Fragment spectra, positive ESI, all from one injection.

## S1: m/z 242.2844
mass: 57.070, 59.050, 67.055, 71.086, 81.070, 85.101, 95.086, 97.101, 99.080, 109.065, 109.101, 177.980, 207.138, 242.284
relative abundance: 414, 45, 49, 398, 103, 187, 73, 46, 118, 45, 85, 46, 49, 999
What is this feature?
Ion formula C16H36N+; adduct and structure open. RT 4.8 min.
Fragment ions: 57.070 = C4H9+; 71.086 = C5H11+; 85.101 = C6H13+; 97.101 = C7H13+; 242.284 = C16H36N+ precursor

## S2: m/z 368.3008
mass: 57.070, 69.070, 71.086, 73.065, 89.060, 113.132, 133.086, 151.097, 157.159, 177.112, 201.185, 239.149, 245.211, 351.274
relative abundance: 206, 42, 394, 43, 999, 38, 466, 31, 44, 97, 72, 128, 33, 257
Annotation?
Likely formula C18H38O6 ([M+NH4]+, ion C18H42NO6+). Likely class: Organooxygen compounds. RT 4.8 min.
Structure candidates for C18H38O6 [M+NH4]+, most likely first: 3,6,9,12,15-Pentaoxatricosan-1-ol, CCCCCCCCOCCOCCOCCOCCOCCO, p=0.29; CCC(C)CCCCOCCOCCOCCOCCOCCO, p=0.11; other, p=0.60
Fragment ions: 57.070 = C4H9+; 69.070 = C5H9+; 71.086 = C5H11+; 73.065 = C4H9O+; 89.060 = C4H9O2+; 157.159 = C10H21O+; 177.112 = C8H17O4+; 201.185 = C12H25O2+; 239.149 = C10H23O6+; 351.274 = C18H39O6+

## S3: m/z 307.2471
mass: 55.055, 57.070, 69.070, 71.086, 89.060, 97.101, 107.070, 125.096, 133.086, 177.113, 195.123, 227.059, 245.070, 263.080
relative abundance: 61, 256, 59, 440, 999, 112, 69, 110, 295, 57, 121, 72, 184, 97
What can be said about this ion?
Ion formula C16H35O5+; adduct and structure open. Likely class: Organooxygen compounds. RT 4.8 min.
Fragment ions: 55.055 = C4H7+; 57.070 = C4H9+; 69.070 = C5H9+; 71.086 = C5H11+; 89.060 = C4H9O2+; 97.101 = C7H13+; 107.070 = C4H11O3+; 177.113 = C8H17O4+; 195.123 = C8H19O5+

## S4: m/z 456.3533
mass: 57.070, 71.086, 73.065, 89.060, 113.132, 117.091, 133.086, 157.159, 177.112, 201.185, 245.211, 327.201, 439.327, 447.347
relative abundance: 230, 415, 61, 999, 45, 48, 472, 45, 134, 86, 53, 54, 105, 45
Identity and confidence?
Likely formula C22H46O8 ([M+NH4]+, ion C22H50NO8+). Likely class: Organooxygen compounds. RT 4.8 min.
Structure candidates for C22H46O8 [M+NH4]+, most likely first: CCCCCCCCOCCOCCOCCOCCOCCOCCOCCO, p=0.47; CCCCC(CC)COCCOCCOCCOCCOCCOCCOCCO, p=0.09; other, p=0.44
Fragment ions: 57.070 = C4H9+; 71.086 = C5H11+; 73.065 = C4H9O+; 89.060 = C4H9O2+; 113.132 = C8H17+; 117.091 = C6H13O2+; 157.159 = C10H21O+; 177.112 = C8H17O4+; 201.185 = C12H25O2+; 245.211 = C14H29O3+; 327.201 = C14H31O8+; 439.327 = C22H47O8+

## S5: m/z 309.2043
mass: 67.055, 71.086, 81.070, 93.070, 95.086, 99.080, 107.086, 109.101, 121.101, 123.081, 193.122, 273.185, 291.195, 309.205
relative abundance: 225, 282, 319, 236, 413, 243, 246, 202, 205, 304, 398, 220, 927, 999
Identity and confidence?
Ion formula C18H29O4+; adduct and structure open. RT 4.8 min.
Fragment ions: 67.055 = C5H7+; 71.086 = C5H11+; 81.070 = C6H9+; 93.070 = C7H9+; 95.086 = C7H11+; 99.080 = C6H11O+; 107.086 = C8H11+; 109.101 = C8H13+; 193.122 = C12H17O2+; 273.185 = C18H25O2+; 291.195 = C18H27O3+; 309.205 = C18H29O4+ precursor

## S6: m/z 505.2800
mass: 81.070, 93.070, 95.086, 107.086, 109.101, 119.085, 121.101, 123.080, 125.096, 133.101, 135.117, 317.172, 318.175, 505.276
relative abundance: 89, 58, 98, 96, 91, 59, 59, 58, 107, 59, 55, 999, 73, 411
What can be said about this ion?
Likely formula C26H42O8 ([M+Na]+, ion C26H42NaO8+). RT 4.8 min.
Fragment ions: 81.070 = C6H9+; 93.070 = C7H9+; 95.086 = C7H11+; 107.086 = C8H11+; 109.101 = C8H13+; 119.085 = C9H11+; 135.117 = C10H15+; 317.172 = C17H26NaO4+; 505.276 = C26H42NaO8+ precursor

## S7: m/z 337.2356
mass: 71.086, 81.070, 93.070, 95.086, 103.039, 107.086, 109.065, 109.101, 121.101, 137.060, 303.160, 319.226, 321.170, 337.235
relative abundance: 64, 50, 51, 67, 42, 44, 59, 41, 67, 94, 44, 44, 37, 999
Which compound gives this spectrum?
Unknown. RT 4.8 min.

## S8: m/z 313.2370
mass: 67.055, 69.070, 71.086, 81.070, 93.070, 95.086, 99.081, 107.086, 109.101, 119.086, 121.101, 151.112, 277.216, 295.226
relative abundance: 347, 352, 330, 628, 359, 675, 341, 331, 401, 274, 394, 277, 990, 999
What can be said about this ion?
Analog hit: FA 18:2;O3 | [M+H-H2O]+ | delta +2.0157 | +H2. 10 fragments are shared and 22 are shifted. That gives C18H33O4+. The scaffold is a hypothesis. RT 4.8 min.
Fragment ions: 67.055 = C5H7+; 69.070 = C5H9+; 71.086 = C5H11+; 81.070 = C6H9+; 93.070 = C7H9+; 95.086 = C7H11+; 99.081 = C6H11O+; 107.086 = C8H11+; 109.101 = C8H13+; 119.086 = C9H11+; 151.112 = C10H15O+; 277.216 = C18H29O2+; 295.226 = C18H31O3+

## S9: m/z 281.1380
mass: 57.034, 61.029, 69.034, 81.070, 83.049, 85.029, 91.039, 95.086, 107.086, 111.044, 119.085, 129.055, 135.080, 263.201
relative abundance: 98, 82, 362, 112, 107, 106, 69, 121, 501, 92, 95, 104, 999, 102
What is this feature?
Ion formula C15H21O5+; adduct and structure open. RT 4.9 min.
Structure candidates for C15H22O6 [M+H-H2O]+, most likely first: Cc1ccc(C2OC(CO)C(O)C(C(O)CO)O2)cc1C, p=0.27; Cc1ccc(C2OCC(O)C(C(O)C(O)CO)O2)cc1C, p=0.09; Cc1ccc(C2OCC(O)C(C(O)C(O)CO)O2)c(C)c1, p=0.07; other, p=0.57
Fragment ions: 57.034 = C3H5O+; 61.029 = C2H5O2+; 69.034 = C4H5O+; 81.070 = C6H9+; 83.049 = C5H7O+; 85.029 = C4H5O2+; 91.039 = C3H7O3+; 95.086 = C7H11+; 107.086 = C8H11+; 111.044 = C6H7O2+; 119.085 = C9H11+; 129.055 = C6H9O3+

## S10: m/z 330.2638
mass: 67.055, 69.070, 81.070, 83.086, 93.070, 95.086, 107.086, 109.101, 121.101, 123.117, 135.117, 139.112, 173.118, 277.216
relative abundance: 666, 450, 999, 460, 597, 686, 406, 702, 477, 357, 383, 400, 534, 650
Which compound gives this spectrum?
Likely formula C18H32O4 ([M+NH4]+, ion C18H36NO4+). RT 4.9 min.
Fragment ions: 67.055 = C5H7+; 69.070 = C5H9+; 81.070 = C6H9+; 83.086 = C6H11+; 93.070 = C7H9+; 95.086 = C7H11+; 107.086 = C8H11+; 109.101 = C8H13+; 123.117 = C9H15+; 135.117 = C10H15+; 139.112 = C9H15O+; 173.118 = C9H17O3+; 277.216 = C18H29O2+

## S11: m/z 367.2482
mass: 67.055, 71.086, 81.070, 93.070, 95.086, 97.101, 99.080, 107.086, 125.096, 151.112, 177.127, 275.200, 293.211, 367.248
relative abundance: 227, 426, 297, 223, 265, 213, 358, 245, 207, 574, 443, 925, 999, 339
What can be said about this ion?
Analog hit: FA 18:2;O3 | [M+H-H2O]+ | delta +56.0262 | +C3H4O. 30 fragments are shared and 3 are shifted. Ion formula C21H35O5+. The link is tentative. RT 4.9 min.
Fragment ions: 67.055 = C5H7+; 81.070 = C6H9+; 93.070 = C7H9+; 95.086 = C7H11+; 97.101 = C7H13+; 107.086 = C8H11+; 151.112 = C10H15O+; 177.127 = C12H17O+; 275.200 = C18H27O2+; 293.211 = C18H29O3+; 367.248 = C21H35O5+ precursor

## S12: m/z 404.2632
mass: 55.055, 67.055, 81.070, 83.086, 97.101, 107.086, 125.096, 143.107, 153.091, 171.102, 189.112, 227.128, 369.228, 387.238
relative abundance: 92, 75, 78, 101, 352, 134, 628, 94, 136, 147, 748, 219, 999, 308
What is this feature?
Likely formula C20H34O7 ([M+NH4]+, ion C20H38NO7+). RT 4.9 min.
Fragment ions: 55.055 = C4H7+; 67.055 = C5H7+; 81.070 = C6H9+; 83.086 = C6H11+; 97.101 = C7H13+; 107.086 = C8H11+; 143.107 = C8H15O2+; 153.091 = C9H13O2+; 171.102 = C9H15O3+; 189.112 = C9H17O4+; 227.128 = C12H19O4+; 369.228 = C20H33O6+; 387.238 = C20H35O7+

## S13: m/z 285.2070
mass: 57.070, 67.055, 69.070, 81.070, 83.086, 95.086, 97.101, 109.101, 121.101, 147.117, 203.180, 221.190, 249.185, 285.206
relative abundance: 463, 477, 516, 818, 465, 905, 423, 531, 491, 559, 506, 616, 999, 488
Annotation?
Ion formula C16H29O4+; adduct and structure open. RT 4.9 min.
Fragment ions: 57.070 = C4H9+; 67.055 = C5H7+; 69.070 = C5H9+; 81.070 = C6H9+; 83.086 = C6H11+; 95.086 = C7H11+; 97.101 = C7H13+; 109.101 = C8H13+; 147.117 = C11H15+; 203.180 = C15H23+; 221.190 = C15H25O+; 249.185 = C16H25O2+; 285.206 = C16H29O4+ precursor

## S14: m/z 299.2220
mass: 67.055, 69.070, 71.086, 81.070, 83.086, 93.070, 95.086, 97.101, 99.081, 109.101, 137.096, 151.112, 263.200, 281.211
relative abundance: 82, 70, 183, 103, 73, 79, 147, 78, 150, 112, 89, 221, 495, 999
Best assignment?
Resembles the [M+H]+ spectrum of FA 18:2;O (m/z 297.2424); the precursor differs by +O -CH2. 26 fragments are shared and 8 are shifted. Formula C17H30O4, [M+H]+. The formula is firmer than the structure. RT 4.9 min.
Fragment ions: 67.055 = C5H7+; 69.070 = C5H9+; 71.086 = C5H11+; 81.070 = C6H9+; 83.086 = C6H11+; 93.070 = C7H9+; 95.086 = C7H11+; 97.101 = C7H13+; 99.081 = C6H11O+; 109.101 = C8H13+; 137.096 = C9H13O+; 151.112 = C10H15O+; 263.200 = C17H27O2+; 281.211 = C17H29O3+

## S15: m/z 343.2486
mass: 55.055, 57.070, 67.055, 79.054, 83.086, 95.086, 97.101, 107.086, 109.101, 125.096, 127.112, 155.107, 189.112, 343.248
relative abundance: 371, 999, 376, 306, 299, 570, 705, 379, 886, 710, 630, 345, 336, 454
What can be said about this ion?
Ion formula C19H35O5+; adduct and structure open. RT 5.0 min.
Fragment ions: 55.055 = C4H7+; 57.070 = C4H9+; 67.055 = C5H7+; 79.054 = C6H7+; 83.086 = C6H11+; 95.086 = C7H11+; 97.101 = C7H13+; 107.086 = C8H11+; 109.101 = C8H13+; 127.112 = C8H15O+; 155.107 = C9H15O2+; 189.112 = C9H17O4+; 343.248 = C19H35O5+ precursor

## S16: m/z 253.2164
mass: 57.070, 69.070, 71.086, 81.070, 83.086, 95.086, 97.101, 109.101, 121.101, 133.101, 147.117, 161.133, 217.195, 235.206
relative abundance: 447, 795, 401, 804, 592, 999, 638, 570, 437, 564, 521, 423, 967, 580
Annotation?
Ion formula C16H29O2+; adduct and structure open. Likely class: Fatty Acyls. RT 5.0 min.
Fragment ions: 57.070 = C4H9+; 69.070 = C5H9+; 71.086 = C5H11+; 81.070 = C6H9+; 83.086 = C6H11+; 95.086 = C7H11+; 97.101 = C7H13+; 109.101 = C8H13+; 217.195 = C16H25+; 235.206 = C16H27O+

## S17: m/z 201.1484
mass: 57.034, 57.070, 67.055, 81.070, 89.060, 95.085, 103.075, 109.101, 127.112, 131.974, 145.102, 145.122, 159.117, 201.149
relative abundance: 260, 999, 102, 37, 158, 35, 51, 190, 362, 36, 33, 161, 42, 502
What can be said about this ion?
Ion formula C11H21O3+; adduct and structure open. RT 5.0 min.
Fragment ions: 57.034 = C3H5O+; 57.070 = C4H9+; 67.055 = C5H7+; 103.075 = C5H11O2+; 109.101 = C8H13+; 127.112 = C8H15O+; 145.122 = C8H17O2+; 201.149 = C11H21O3+ precursor

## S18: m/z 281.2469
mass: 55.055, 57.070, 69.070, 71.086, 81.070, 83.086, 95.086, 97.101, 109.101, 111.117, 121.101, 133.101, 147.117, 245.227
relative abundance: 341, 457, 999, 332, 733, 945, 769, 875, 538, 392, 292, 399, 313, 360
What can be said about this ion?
Ion formula C18H33O2+; adduct and structure open. Likely class: Fatty Acyls. RT 5.0 min.
Fragment ions: 55.055 = C4H7+; 57.070 = C4H9+; 69.070 = C5H9+; 71.086 = C5H11+; 81.070 = C6H9+; 83.086 = C6H11+; 95.086 = C7H11+; 97.101 = C7H13+; 109.101 = C8H13+; 111.117 = C8H15+; 147.117 = C11H15+; 245.227 = C18H29+

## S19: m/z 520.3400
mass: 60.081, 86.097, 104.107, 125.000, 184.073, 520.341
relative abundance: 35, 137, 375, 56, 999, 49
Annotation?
LPC 18:2, C26H50NO7P, [M+H]+; lysophosphatidylcholine by its class-specific fragments. The chain is known only by its carbons and double bonds. RT 5.0 min.
Fragment ions: 86.097 = C5H12N+; 104.107 = C5H14NO+; 125.000 = C2H6O4P+; 184.073 = C5H15NO4P+; 520.341 = C26H51NO7P+ precursor

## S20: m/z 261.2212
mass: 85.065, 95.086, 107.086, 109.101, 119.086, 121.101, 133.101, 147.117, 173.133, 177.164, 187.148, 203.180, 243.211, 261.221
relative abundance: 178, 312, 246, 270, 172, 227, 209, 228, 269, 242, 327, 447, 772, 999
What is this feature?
Ion formula C18H29O+; adduct and structure open. RT 5.0 min.
Fragment ions: 85.065 = C5H9O+; 95.086 = C7H11+; 107.086 = C8H11+; 109.101 = C8H13+; 119.086 = C9H11+; 147.117 = C11H15+; 173.133 = C13H17+; 177.164 = C13H21+; 187.148 = C14H19+; 203.180 = C15H23+; 243.211 = C18H27+; 261.221 = C18H29O+ precursor

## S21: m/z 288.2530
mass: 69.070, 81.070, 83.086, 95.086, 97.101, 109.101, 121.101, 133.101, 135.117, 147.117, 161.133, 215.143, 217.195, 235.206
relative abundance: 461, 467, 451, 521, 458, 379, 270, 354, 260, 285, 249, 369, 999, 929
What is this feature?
Level 3: related to the [M+NH4]+ ion of Neodihydroprotolichesterinic acid, CC1C(=O)OC(CCCCCCCCCC(C)(C)C)C1C(=O)O, with -C3H4O (-56.0262 Da). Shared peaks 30, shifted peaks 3. So [M+NH4]+ of C16H30O3. The link is tentative. RT 5.0 min.
Fragment ions: 69.070 = C5H9+; 81.070 = C6H9+; 83.086 = C6H11+; 95.086 = C7H11+; 97.101 = C7H13+; 109.101 = C8H13+; 135.117 = C10H15+; 147.117 = C11H15+; 217.195 = C16H25+; 235.206 = C16H27O+

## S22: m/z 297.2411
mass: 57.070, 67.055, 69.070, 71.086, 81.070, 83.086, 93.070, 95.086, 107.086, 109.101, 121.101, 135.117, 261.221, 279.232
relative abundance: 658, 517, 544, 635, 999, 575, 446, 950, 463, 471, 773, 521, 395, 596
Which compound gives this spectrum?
Ion formula C18H33O3+; adduct and structure open. RT 5.1 min.
Fragment ions: 57.070 = C4H9+; 67.055 = C5H7+; 69.070 = C5H9+; 71.086 = C5H11+; 81.070 = C6H9+; 83.086 = C6H11+; 93.070 = C7H9+; 95.086 = C7H11+; 107.086 = C8H11+; 109.101 = C8H13+; 135.117 = C10H15+; 261.221 = C18H29O+; 279.232 = C18H31O2+

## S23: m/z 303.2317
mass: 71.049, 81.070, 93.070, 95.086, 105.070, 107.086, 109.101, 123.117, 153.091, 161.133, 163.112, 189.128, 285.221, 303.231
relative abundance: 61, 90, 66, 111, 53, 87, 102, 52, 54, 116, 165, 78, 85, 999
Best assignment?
Ion formula C20H31O2+; adduct and structure open. RT 5.1 min.
Fragment ions: 71.049 = C4H7O+; 81.070 = C6H9+; 93.070 = C7H9+; 95.086 = C7H11+; 105.070 = C8H9+; 107.086 = C8H11+; 109.101 = C8H13+; 123.117 = C9H15+; 153.091 = C9H13O2+; 161.133 = C12H17+; 163.112 = C11H15O+; 189.128 = C13H17O+; 285.221 = C20H29O+; 303.231 = C20H31O2+ precursor

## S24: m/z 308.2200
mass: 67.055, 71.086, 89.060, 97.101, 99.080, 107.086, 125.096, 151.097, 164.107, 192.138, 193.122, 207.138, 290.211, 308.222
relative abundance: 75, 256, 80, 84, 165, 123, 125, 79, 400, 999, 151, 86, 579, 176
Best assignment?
Ion formula C18H30NO3+; adduct and structure open. RT 5.1 min.
Fragment ions: 67.055 = C5H7+; 71.086 = C5H11+; 97.101 = C7H13+; 99.080 = C6H11O+; 107.086 = C8H11+; 164.107 = C10H14NO+; 192.138 = C12H18NO+; 193.122 = C12H17O2+; 207.138 = C13H19O2+; 290.211 = C18H28NO2+; 308.222 = C18H30NO3+ precursor

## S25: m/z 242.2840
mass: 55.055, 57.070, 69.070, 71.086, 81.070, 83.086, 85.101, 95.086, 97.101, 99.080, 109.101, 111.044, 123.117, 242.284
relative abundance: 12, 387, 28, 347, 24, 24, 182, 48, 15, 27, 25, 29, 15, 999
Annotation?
Ion formula C16H36N+; adduct and structure open. Likely class: Organonitrogen compounds. RT 5.1 min.
Fragment ions: 57.070 = C4H9+; 69.070 = C5H9+; 71.086 = C5H11+; 83.086 = C6H11+; 85.101 = C6H13+; 242.284 = C16H36N+ precursor

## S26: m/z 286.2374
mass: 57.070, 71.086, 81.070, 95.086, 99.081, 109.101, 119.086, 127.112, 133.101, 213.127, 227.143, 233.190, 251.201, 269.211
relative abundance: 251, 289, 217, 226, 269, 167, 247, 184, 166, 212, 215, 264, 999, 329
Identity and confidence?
Likely formula C16H28O3 ([M+NH4]+, ion C16H32NO3+). RT 5.1 min.
Fragment ions: 57.070 = C4H9+; 71.086 = C5H11+; 81.070 = C6H9+; 95.086 = C7H11+; 99.081 = C6H11O+; 109.101 = C8H13+; 119.086 = C9H11+; 127.112 = C8H15O+; 233.190 = C16H25O+; 251.201 = C16H27O2+; 269.211 = C16H29O3+

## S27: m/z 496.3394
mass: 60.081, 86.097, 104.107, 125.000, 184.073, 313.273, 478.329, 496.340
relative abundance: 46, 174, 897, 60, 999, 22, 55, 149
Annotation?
Lipid: LPC 16:0 (C24H50NO7P, [M+H]+). The spectrum gives chain length, not branching or attachment site. RT 5.1 min.
Fragment ions: 60.081 = C3H10N+; 86.097 = C5H12N+; 104.107 = C5H14NO+; 125.000 = C2H6O4P+; 184.073 = C5H15NO4P+; 478.329 = C24H49NO6P+; 496.340 = C24H51NO7P+ precursor

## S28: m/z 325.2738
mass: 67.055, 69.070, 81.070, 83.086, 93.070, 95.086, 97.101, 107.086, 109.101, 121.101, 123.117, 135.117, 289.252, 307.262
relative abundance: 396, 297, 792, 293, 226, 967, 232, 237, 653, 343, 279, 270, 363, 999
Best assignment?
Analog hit: FA 16:1 | [M+H-H2O]+ | delta +88.0524 | +C4H8O2. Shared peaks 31, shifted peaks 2. Ion formula C20H37O3+. The link is tentative. RT 5.2 min.
Fragment ions: 67.055 = C5H7+; 69.070 = C5H9+; 81.070 = C6H9+; 83.086 = C6H11+; 93.070 = C7H9+; 95.086 = C7H11+; 97.101 = C7H13+; 107.086 = C8H11+; 109.101 = C8H13+; 123.117 = C9H15+; 135.117 = C10H15+; 307.262 = C20H35O2+

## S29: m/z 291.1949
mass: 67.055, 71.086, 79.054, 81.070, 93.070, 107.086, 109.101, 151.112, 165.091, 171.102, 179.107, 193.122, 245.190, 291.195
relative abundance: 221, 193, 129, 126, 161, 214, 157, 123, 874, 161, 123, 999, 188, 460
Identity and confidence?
Ion formula C18H27O3+; adduct and structure open. RT 5.2 min.
Fragment ions: 67.055 = C5H7+; 71.086 = C5H11+; 79.054 = C6H7+; 81.070 = C6H9+; 93.070 = C7H9+; 107.086 = C8H11+; 109.101 = C8H13+; 151.112 = C10H15O+; 165.091 = C10H13O2+; 171.102 = C9H15O3+; 179.107 = C11H15O2+; 193.122 = C12H17O2+; 245.190 = C17H25O+; 291.195 = C18H27O3+ precursor

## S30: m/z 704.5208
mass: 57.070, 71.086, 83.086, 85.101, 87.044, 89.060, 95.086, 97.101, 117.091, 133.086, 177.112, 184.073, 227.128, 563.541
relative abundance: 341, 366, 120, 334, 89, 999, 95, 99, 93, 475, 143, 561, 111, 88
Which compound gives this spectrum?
[M+H]+ of PC 30:1, C38H74NO8P (rule-based lipid annotation). RT 5.2 min.
Fragment ions: 57.070 = C4H9+; 71.086 = C5H11+; 83.086 = C6H11+; 85.101 = C6H13+; 87.044 = C4H7O2+; 95.086 = C7H11+; 97.101 = C7H13+; 117.091 = C6H13O2+; 184.073 = C5H15NO4P+; 227.128 = C12H19O4+; 563.541 = C37H71O3+

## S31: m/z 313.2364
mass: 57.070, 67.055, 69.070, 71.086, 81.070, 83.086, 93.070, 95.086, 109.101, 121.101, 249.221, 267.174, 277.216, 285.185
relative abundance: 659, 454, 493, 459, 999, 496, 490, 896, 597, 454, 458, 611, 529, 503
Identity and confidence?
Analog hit: 8-hydroxy-8-(3-octyloxiran-2-yl)octanoic acid | CCCCCCCCC1OC1C(O)CCCCCCC(=O)O | [M+H-H2O]+ | delta +15.9949 | +O. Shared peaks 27, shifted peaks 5. That gives C18H33O4+. The link is tentative. RT 5.2 min.
Fragment ions: 57.070 = C4H9+; 67.055 = C5H7+; 69.070 = C5H9+; 71.086 = C5H11+; 81.070 = C6H9+; 83.086 = C6H11+; 93.070 = C7H9+; 95.086 = C7H11+; 109.101 = C8H13+; 249.221 = C17H29O+; 277.216 = C18H29O2+

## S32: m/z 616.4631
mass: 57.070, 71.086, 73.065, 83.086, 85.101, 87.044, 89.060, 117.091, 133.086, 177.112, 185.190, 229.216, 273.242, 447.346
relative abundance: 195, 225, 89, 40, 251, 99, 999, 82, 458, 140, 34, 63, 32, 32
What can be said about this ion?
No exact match. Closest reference: Polidocanol, CCCCCCCCCCCCOCCOCCOCCOCCOCCOCCOCCOCCOCCO ([M+NH4]+ 600.4681), shifted by +15.9949 (+O). 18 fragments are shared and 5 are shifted. Formula C30H62O11, [M+NH4]+. Reads as an extra oxygen (hydroxylated or oxidized form). RT 5.2 min.
Fragment ions: 57.070 = C4H9+; 71.086 = C5H11+; 73.065 = C4H9O+; 83.086 = C6H11+; 85.101 = C6H13+; 87.044 = C4H7O2+; 89.060 = C4H9O2+; 117.091 = C6H13O2+; 177.112 = C8H17O4+; 185.190 = C12H25O+; 229.216 = C14H29O2+; 273.242 = C16H33O3+

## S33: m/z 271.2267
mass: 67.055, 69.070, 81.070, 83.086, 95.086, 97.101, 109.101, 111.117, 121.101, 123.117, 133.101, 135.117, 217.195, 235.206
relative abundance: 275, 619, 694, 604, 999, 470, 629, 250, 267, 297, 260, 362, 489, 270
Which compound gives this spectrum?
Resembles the [M+H]+ spectrum of FA 18:2;O (m/z 297.2424); the precursor differs by -C2H2. 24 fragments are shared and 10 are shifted. Formula C16H30O3, [M+H]+. Suggests C2H2 fewer. The scaffold is a hypothesis. RT 5.2 min.
Fragment ions: 67.055 = C5H7+; 69.070 = C5H9+; 81.070 = C6H9+; 83.086 = C6H11+; 95.086 = C7H11+; 97.101 = C7H13+; 109.101 = C8H13+; 111.117 = C8H15+; 123.117 = C9H15+; 135.117 = C10H15+; 217.195 = C16H25+; 235.206 = C16H27O+

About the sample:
Sample origin: Homo sapiens
MS platform: Q Exactive
Study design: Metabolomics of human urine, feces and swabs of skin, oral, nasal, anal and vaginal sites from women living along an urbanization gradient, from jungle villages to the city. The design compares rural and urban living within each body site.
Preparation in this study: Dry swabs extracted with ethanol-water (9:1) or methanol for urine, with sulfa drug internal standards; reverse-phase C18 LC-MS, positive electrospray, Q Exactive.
Sample: extract: ethanol-water (9:1); clinical group: healthy; method: C18 positive ESI, Q Exactive; material: arm skin
Data set: Amerindians UrbanizationGradient
Keywords: feces, urine, skin, urban
